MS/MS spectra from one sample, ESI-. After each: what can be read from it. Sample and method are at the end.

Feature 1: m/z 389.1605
135.0449; 41 (C8H7O2-) | 149.0607; 13 (C9H9O2-) | 179.0713; 30 (C10H11O3-) | 180.0792; 68 (C10H12O3-•) | 191.0559; 11 (C7H11O6-) | 208.0741; 14 (C11H12O4-•) | 223.0975; 72 (C12H15O4-) | 242.0950; 20 (C15H14O3-•) | 270.0901; 26 (C16H14O4-•) | 285.1128; 26 (C17H17O4-)
286.0837; 11 (C16H14O5-•) | 298.0852; 15 (C17H14O5-•) | 299.0922; 22 (C17H15O5- (C4H10O2 lost)) | 311.0914; 11 (C18H15O5- (C3H10O2 lost)) | 314.0797; 30 (C17H14O6-•) | 326.0800; 14 | 329.1031; 72 (C18H17O6- (C3H8O lost)) | 341.1030; 69 (C19H17O6- (C2H8O lost)) | 344.1265; 49 (C19H20O6-•) | 356.1265; 33 (C20H20O6-•)
359.1499; 100 (C20H23O6- (CH2O lost)) | 371.1503; 52 (C21H23O6- (H2O lost))
Annotation?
Tentative composition C21H25O7-. Likely class: 2-arylbenzofuran flavonoids. Estimated probability 0.90. Collision energy 27.5.
Candidates for C21H26O7 [M-H]-, with the chance of each: COc1cc(C2Oc3c(OC)cc(CCCO)cc3C2CO)cc(OC)c1O, p=0.06; COc1cc(CCCO)cc2c1OC(c1cc(CO)c(O)c(CO)c1)C2CO, p=0.05; something else, p=0.89

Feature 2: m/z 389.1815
59.0138; 8 (C2H3O2-) | 71.0138; 3 | 89.0242; 3 | 113.0244; 3 | 165.1283; 24 (C11H17O-) | 183.1388; 100 (C11H19O2-) | 197.1541; 2 | 209.1183; 3 | 227.1288; 74 (C12H19O4-) | 251.1292; 2
389.1808; 3 (precursor)
Identity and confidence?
C18H29O9-; most likely C18H30O9 as [M-H]-. No structure assigned. Estimated probability 0.99. Collision energy 27.5.

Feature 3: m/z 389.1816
59.0137; 100 (C2H3O2-) | 71.0137; 26 (C3H3O2-) | 73.0293; 10 (C3H5O2-) | 83.0138; 3 | 84.9513; 3 | 85.0294; 12 (C4H5O2-) | 89.0243; 9 (C3H5O3-) | 99.0086; 3 | 101.0242; 17 (C4H5O3-) | 113.0244; 9 (C5H5O3-)
119.0350; 3 | 161.0453; 8 (C6H9O5-) | 191.0561; 4 (C7H11O6-) | 347.1709; 23 (C16H27O8- (C2H2O lost)) | 359.1144; 3 | 374.1403; 2
Best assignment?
C18H29O9-; most likely C18H30O9 as [M-H]-. No structure assigned. Estimated probability 0.98. Collision energy 27.5.

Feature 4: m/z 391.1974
59.0138; 100 (C2H3O2-) | 71.0138; 4 | 89.0244; 4 | 101.0243; 2 | 113.0246; 2 | 119.0347; 2
Identity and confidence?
The ion is C18H31O9-. Likely class: Fatty Acyls. Estimated probability 1.00. Collision energy 27.5.

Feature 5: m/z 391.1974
59.0137; 100 (C2H3O2-) | 71.0137; 23 (C3H3O2-) | 73.0293; 13 (C3H5O2-) | 83.0137; 4 (C4H3O2-) | 85.0293; 8 (C4H5O2-) | 87.0451; 2 | 89.0243; 12 (C3H5O3-) | 95.0137; 2 | 101.0242; 17 (C4H5O3-) | 113.0243; 13 (C5H5O3-)
119.0351; 4 (C4H7O4-) | 161.0452; 4 (C6H9O5-) | 187.1332; 6 (C10H19O3-) | 191.0567; 5 (C7H11O6-) | 331.1759; 7 (C16H27O7- (C2H4O2 lost)) | 349.1868; 11 (C16H29O8- (C2H2O lost))
What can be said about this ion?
C18H31O9-; most likely C18H32O9 as [M-H]-. No structure assigned. Likely class: Prenol lipids. Estimated probability 0.96. Collision energy 27.5.

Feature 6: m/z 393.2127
59.0138; 100 (C2H3O2-) | 71.0137; 7 (C3H3O2-) | 89.0243; 10 (C3H5O3-) | 101.0243; 3 | 113.0244; 3 | 119.0347; 3 | 179.0560; 2 | 191.0558; 3
Best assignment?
The ion is C18H33O9-. Likely class: Fatty Acyls. Estimated probability 0.98. Collision energy 27.5.

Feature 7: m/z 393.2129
59.0137; 100 (C2H3O2-) | 71.0137; 8 (C3H3O2-) | 85.0293; 2 | 89.0244; 9 (C3H5O3-) | 101.0243; 3 | 113.0241; 2 | 119.0347; 4 | 179.0562; 2 | 191.0561; 3
Which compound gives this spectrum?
The ion is C18H33O9-. Likely class: Fatty Acyls. Estimated probability 0.98. Collision energy 27.5.
Candidates, with the chance of each: CC(CCCCCCCC(O)CC(=O)O)OC1OC(CO)C(O)C(O)C1O as [M-H]- (in silico), p=0.09; p-Menthane-7,8-diol 8-glucoside, CC(C)(OC1OC(CO)C(O)C(O)C1O)C1CCC(CO)CC1 as [M+CH3COO]-, p=0.04; something else, p=0.87

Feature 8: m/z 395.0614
59.0137; 13 | 71.0138; 4 (C3H3O2-) | 82.9541; 22 | 85.0293; 17 (C4H5O2-) | 87.0088; 4 | 88.9881; 3 | 93.0345; 6 (C6H5O-) | 96.9601; 3 | 127.0398; 4 (C6H7O3-) | 133.0297; 3 (C8H5O2-)
135.0452; 3 (C8H7O2-) | 177.0191; 17 (C9H5O4-) | 191.0559; 100 | 221.0090; 26 | 395.0602; 14 (precursor)
Identity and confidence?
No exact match. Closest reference: Chlorogenoquinone (Not validated), O=C(C=CC1=CC(=O)C(=O)C=C1)OC1CC(O)(C(=O)O)CC(O)C1O ([M-H]- 351.0722), shifted by +43.9898 (+CO2). So [M-H]- of C17H16O11. The scaffold is a hypothesis. Collision energy 27.5.

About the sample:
Species named by the depositors: Nerium oleander
MS platform: Q Exactive
Project: Reference metabolome of Nerium oleander, several tissues, redundant spectra removed
